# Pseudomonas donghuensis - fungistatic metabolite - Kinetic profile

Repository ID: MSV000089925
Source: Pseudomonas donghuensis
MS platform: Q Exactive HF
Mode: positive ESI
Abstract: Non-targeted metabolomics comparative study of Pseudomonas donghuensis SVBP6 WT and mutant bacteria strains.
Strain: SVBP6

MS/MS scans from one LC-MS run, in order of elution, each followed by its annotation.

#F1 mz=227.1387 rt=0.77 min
strong (>30%): 86.0605 [C4H8NO+ (C7H11NO2 lost)] 86.0968 [C5H12N+ (C6H7NO3 lost)] 227.1387 [precursor]
medium (5-30%): 68.0500 [C4H6N+ (C7H13NO3 lost)] 70.0657 [C4H8N+ (C7H11NO3 lost)] 114.0551 [C5H8NO2+ (C6H11NO lost)] 114.0915 [C6H12NO+ (C5H7NO2 lost)] 136.1120 [C9H14N+ (C2H5NO3 lost)] 153.1385 [C9H17N2+ (C2H2O3 lost)] 181.1333 [C10H17N2O+ (CH2O2 lost)] 199.1440 [C10H19N2O2+ (CO lost)] 209.1283 [C11H17N2O2+ (H2O lost)]
weak (<5%): 124.1121
Result: Ion C11H19N2O3+, likely [M+H]+ of C11H18N2O3; structure open.
Ranked candidates for C11H18N2O3 [M+H]+: 0.27 CC(C)CC1NC(=O)C2C(O)CCN2C1=O | 0.12 cyclo(L-Leu-L-4-Hyp), CC(C)CC1NC(=O)C2CC(O)CN2C1=O | 0.09 cyclo(2-Hydroxy-Pro-Leu), CC(C)CC1NC(=O)C2(O)CCCN2C1=O | 0.06 CCC(C)C1NC(=O)C2C(O)CCN2C1=O | 0.06 CC(C)CC1N=C(O)C2CCC(O)N2C1=O | 0.40 other

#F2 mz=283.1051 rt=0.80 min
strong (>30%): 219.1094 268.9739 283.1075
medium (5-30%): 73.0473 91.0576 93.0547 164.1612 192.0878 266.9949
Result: Unassigned.

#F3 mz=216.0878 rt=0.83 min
strong (>30%): 81.0339 [C5H5O+ (piece *Cc1ccco1)]
medium (5-30%): 148.0617 [C6H6N5+ (piece *CNc1ncnc2[nH]cnc12)] 188.0927 [C9H10N5+ (CO lost)] 216.0870 [precursor]
Result: kinetin, C10H9N5O, [M+H]+, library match (level 2). SMILES c1coc(CNc2ncnc3[nH]cnc23)c1

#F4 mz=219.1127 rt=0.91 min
strong (>30%): 120.0808 [C8H10N+ (C4H5NO2 lost)]
medium (5-30%): 128.0581 146.0963 [C10H12N+ (C2H3NO2 lost)] 174.0912 191.1177 [C11H15N2O+ (CO lost)] 219.1124 [precursor]
weak (<5%): 72.0450 [C3H6NO+ (C9H9NO lost)] 91.0545
Result: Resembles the [M+H-H2O]+ spectrum of Prolylyphenylalanine (O=C(O)C(Cc1ccccc1)N=C(O)C1CCCN1, m/z 245.1285); the precursor differs by -C2H2. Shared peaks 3, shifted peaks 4. That gives C12H15N2O2+. The scaffold is a hypothesis.

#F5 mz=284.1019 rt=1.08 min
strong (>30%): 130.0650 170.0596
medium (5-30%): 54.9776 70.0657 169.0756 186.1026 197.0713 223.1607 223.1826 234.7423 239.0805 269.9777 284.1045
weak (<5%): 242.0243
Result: Not annotated.

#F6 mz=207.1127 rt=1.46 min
strong (>30%): 179.1177 [C10H15N2O+ (CO lost)] 207.1127 [precursor]
medium (5-30%): 82.0656 [C5H8N+ (C6H7NO2 lost)] 151.1229 [C9H15N2+ (C2O2 lost)]
Result: Ion formula C11H15N2O2+; adduct and structure open.
Ranked candidates for C11H16N2O3 [M+H-H2O]+: 0.13 O=C(O)C1CCCN1C(=O)C1=NCCCC1 (in silico) | 0.87 other

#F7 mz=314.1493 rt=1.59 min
strong (>30%): 237.1019 [C15H13N2O+ (C2H7NO2 lost)] 265.0967 [C16H13N2O2+ (CH7NO lost)] 279.1123 [C17H15N2O2+ (H2O + NH3 lost)]
medium (5-30%): 282.1234 [C16H16N3O2+ (CH4O lost)] 296.1389 [C17H18N3O2+ (H2O lost)]
Result: Tentative composition C17H20N3O3+.

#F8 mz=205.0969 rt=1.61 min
strong (>30%): 121.0648 [C8H9O+ (C3H4N2O lost)]
medium (5-30%): 120.0807 [C8H10N+ (C3H3NO2 lost)] 132.0806 [C9H10N+ (C2H3NO2 lost)] 187.0871 [C11H11N2O+ (H2O lost)] 205.0973 [precursor]
weak (<5%): 93.0700 [C7H9+ (C4H4N2O2 lost)] 103.0545 149.0243 160.0753
Result: Ion C11H13N2O2+, likely [M+H]+ of C11H12N2O2; structure open.
Ranked candidates for C11H12N2O2 [M+H]+: 0.44 2-cyano-N-[2-(4-hydroxyphenyl)ethyl]acetamide, N#CCC(=O)NCCc1ccc(O)cc1 | 0.56 other

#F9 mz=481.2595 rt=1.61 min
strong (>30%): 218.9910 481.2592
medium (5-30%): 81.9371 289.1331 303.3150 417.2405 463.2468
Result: No confident match or formula.

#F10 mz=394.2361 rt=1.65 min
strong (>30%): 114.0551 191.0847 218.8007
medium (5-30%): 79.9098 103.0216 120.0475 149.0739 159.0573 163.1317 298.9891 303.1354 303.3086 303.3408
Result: Not annotated.

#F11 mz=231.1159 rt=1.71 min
strong (>30%): 183.1126 [C9H15N2O2+ (CH4S lost)]
medium (5-30%): 127.0866 [C6H11N2O+ (C4H8OS lost)] 155.1177 [C8H15N2O+ (C2H4OS lost)]
weak (<5%): 101.0712 [C4H9N2O+ (C6H10OS lost)] 138.0912
Result: Ion formula C10H19N2O2S+; adduct and structure open. Likely class: Carboximidic acids and derivatives.

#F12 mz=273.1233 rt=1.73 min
strong (>30%): 107.0493 [C7H7O+ (C8H10N2O2 lost)] 139.0865 [C7H11N2O+ (C8H6O2 lost)]
medium (5-30%): 82.0657 [C5H8N+ (C10H9NO3 lost)] 121.0646 [C8H9O+ (C7H8N2O2 lost)] 166.0737 167.0815 [C8H11N2O2+ (C7H6O lost)] 217.1342 [C13H17N2O+ (C2O2 lost)] 245.1283 [C14H17N2O2+ (CO lost)] 273.1236 [precursor]
weak (<5%): 138.0774 153.1389 208.8762 223.1779 223.1992 228.1020 [C14H14NO2+ (CH3NO lost)] 263.8882
Result: Ion C15H17N2O3+, likely [M+H]+ of C15H16N2O3; structure open.
Ranked candidates for C15H16N2O3 [M+H]+: 0.08 O=C1NC(Cc2ccc(O)cc2)C(=O)N2CCCC=C12 (in silico) | 0.04 CN1C(=O)C2CCCN2C(=O)C1=Cc1ccc(O)cc1 | 0.88 other

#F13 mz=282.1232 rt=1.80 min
strong (>30%): 237.1019 [C15H13N2O+ (CH3NO lost)] 265.0967 [C16H13N2O2+ (NH3 lost)]
medium (5-30%): 70.0657 [C4H8N+] 91.0577 130.0653 [C9H8N+ (C7H8N2O2 lost)] 157.0760 [C10H9N2+ (C6H7NO2 lost)] 185.0712 [C11H9N2O+ (C5H7NO lost)] 209.1085 254.1289 [C15H16N3O+ (CO lost)] 267.9984 282.1235 [precursor]
weak (<5%): 195.0912 [C13H11N2+ (C3H5NO2 lost)] 237.1298
Result: Ion formula C16H16N3O2+; adduct and structure open.

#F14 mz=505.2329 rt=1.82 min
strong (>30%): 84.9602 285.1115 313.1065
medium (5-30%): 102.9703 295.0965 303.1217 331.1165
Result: Unknown.

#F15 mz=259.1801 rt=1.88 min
strong (>30%): 121.0649 [C8H9O+ (C8H14N2 lost)] 139.1229 [C8H15N2+ (C8H8O lost)] 259.1803 [precursor]
medium (5-30%): 74.0969 [C4H12N+ (C12H11NO lost)] 198.0662 223.1898
weak (<5%): 86.0967 93.0702 [C7H9+ (C9H14N2O lost)] 120.0813 [C8H10N+ (C8H13NO lost)] 216.0879
Result: Tentative composition C16H23N2O+.

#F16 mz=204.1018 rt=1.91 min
strong (>30%): 121.0648 [C8H9O+ (C4H5NO lost)]
medium (5-30%): 204.1015 [precursor]
weak (<5%): 69.0703 84.0448 91.0546 105.0700 148.0754 173.1089 176.1055 186.0890 189.1150
Result: Ion formula C12H14NO2+; adduct and structure open.

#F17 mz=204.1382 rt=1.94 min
strong (>30%): 204.1378 [precursor]
medium (5-30%): 69.0705 [C5H9+ (C8H9NO lost)] 105.0702 [C8H9+ (C5H9NO lost)] 107.0492 [C7H7O+ (C6H11N lost)] 121.0648 [C8H9O+ (C5H9N lost)] 136.0759 [C8H10NO+ (C5H8 lost)] 189.1152 [C12H15NO+•]
weak (<5%): 91.0545 [C7H7+ (C6H11NO lost)] 136.0626
Result: Ion formula C13H18NO+; adduct and structure open.

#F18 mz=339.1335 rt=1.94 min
strong (>30%): 160.0756 [C10H10NO+ (C9H9NO3 lost)] 188.0704 [C11H10NO2+ (C8H9NO2 lost)] 261.1019 [C17H13N2O+ (C2H6O3 lost)]
medium (5-30%): 118.0652 [C8H8N+] 130.0651 [C9H8N+] 132.0443 [C8H6NO+] 132.0809 [C9H10N+] 170.0599 [C11H8NO+ (C8H11NO3 lost)] 219.0917 [C15H11N2+ (C4H8O4 lost)] 232.0984 233.1068 [C16H13N2+ (C3H6O4 lost)] 243.0927 [C17H11N2+ (C2H8O4 lost)] 247.0866 [C16H11N2O+ (C3H8O3 lost)] 273.1017 [C18H13N2O+ (CH6O3 lost)] 275.1163 303.1122 [C19H15N2O2+ (2 H2O lost)] 321.1230 [C19H17N2O3+ (H2O lost)]
weak (<5%): 134.0599 [C8H8NO+] 146.0597 220.2646 257.1064 260.0939
Result: Ion C19H19N2O4+, likely [M+H]+ of C19H18N2O4; structure open.

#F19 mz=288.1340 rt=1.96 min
strong (>30%): 125.0710 [C6H9N2O+ (C9H9NO2 lost)] 153.0658 [C7H9N2O2+ (C8H9NO lost)] 195.0763 [C9H11N2O3+ (C6H7N lost)]
medium (5-30%): 174.0551 [C10H8NO2+ (C5H10N2O lost)]
weak (<5%): 70.0655 132.0442 195.0555
Result: Ion formula C15H18N3O3+; adduct and structure open.

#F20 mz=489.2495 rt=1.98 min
strong (>30%): 70.0657 [C4H8N+] 245.1281 [C14H17N2O2+]
medium (5-30%): 120.0807 [C8H10N+] 154.0732 172.1119 [C12H14N+] 217.1332 [C13H17N2O+]
weak (<5%): 222.8914 222.9131
Result: Ion formula C28H33N4O4+; adduct and structure open.

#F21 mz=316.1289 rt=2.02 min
strong (>30%): 125.0710 [C6H9N2O+ (C10H9NO3 lost)] 195.0763 [C9H11N2O3+ (C7H7NO lost)]
medium (5-30%): 70.0656 [C4H8N+] 86.0967 [C5H12N+] 130.0650 [C9H8N+ (C7H10N2O4 lost)] 146.0595 [C9H8NO+ (C7H10N2O3 lost)] 153.0658 [C7H9N2O2+ (C9H9NO2 lost)] 157.0753 [C10H9N2+ (C6H9NO4 lost)] 158.0591 171.1121 174.0546 [C10H8NO2+ (C6H10N2O2 lost)] 175.0861 [C10H11N2O+ (C6H7NO3 lost)] 179.1169 243.1483 270.1595 288.1699 298.1196 [C16H16N3O3+ (H2O lost)] 298.1535
weak (<5%): 138.0786 207.1129 [C11H15N2O2+ (C5H3NO2 lost)] 270.1244 [C15H16N3O2+ (CH2O2 lost)] 288.1363
Result: Ion C16H18N3O4+, likely [M+H]+ of C16H17N3O4; structure open.
Ranked candidates for C16H17N3O4 [M+H]+: 0.08 Asperochramide D, O=C1NC(CC2(O)C(=O)Nc3ccccc32)C(=O)N2CCCC12 | 0.04 O=CNc1ccccc1C(=O)CC1NC(=O)C2CCCN2C1=O (in silico) | 0.88 other

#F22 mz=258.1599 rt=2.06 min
strong (>30%): 213.1386 [C14H17N2+ (CH3NO lost)] 258.1598 [precursor]
medium (5-30%): 120.0814 [C8H10N+ (C7H10N2O lost)] 145.0757 [C9H9N2+ (C6H11NO lost)]
weak (<5%): 118.0657 [C8H8N+ (C7H12N2O lost)] 121.0646 [C8H9O+ (C7H11N3 lost)] 243.8940
Result: Ion C15H20N3O+, likely [M+H]+ of C15H19N3O; structure open.

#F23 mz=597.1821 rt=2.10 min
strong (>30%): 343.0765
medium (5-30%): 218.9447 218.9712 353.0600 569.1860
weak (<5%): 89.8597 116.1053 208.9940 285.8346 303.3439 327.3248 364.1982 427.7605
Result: Unknown.

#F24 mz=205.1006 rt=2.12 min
strong (>30%): 128.0706 [C6H10NO2+ (C2H7NS lost)] 149.0744 [C5H13N2OS+ (C3H4O lost)]
medium (5-30%): 57.0342 [C3H5O+ (C5H12N2OS lost)] 72.0450 [C3H6NO+ (C5H11NOS lost)] 78.0376 [C2H8NS+ (C6H9NO2 lost)] 86.0604 [C4H8NO+ (C4H9NOS lost)] 102.0376 [C4H8NS+ (C4H9NO2 lost)] 114.0375 [C5H8NS+ (C3H9NO2 lost)] 117.0370 [C5H9OS+ (C3H8N2O lost)] 120.0481 [C4H10NOS+ (C4H7NO lost)] 120.0810 [C8H10N+ (H7NO2S lost)] 131.0641 [C5H11N2S+ (C3H6O2 lost)] 132.0478 [C5H10NOS+ (C3H7NO lost)] 134.0634 [C5H12NOS+ (C3H5NO lost)] 187.0869 205.0990 [precursor]
weak (<5%): 61.0113 136.0620 173.0597 188.0732
Result: Ion C8H17N2O2S+, likely [M+H]+ of C8H16N2O2S; structure open. Likely class: Carboxylic acids and derivatives.
Ranked candidates for C8H16N2O2S [M+H]+: 0.10 CCC(=O)NCCC(=O)NCCS (in silico) | 0.90 other

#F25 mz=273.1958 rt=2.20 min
strong (>30%): 121.0649 [C8H9O+ (C9H16N2 lost)] 153.1385 [C9H17N2+ (C8H8O lost)] 273.1959 [precursor]
weak (<5%): 86.0969 93.0701 [C7H9+ (C10H16N2O lost)] 103.0543 223.1911
Result: Ion formula C17H25N2O+; adduct and structure open.
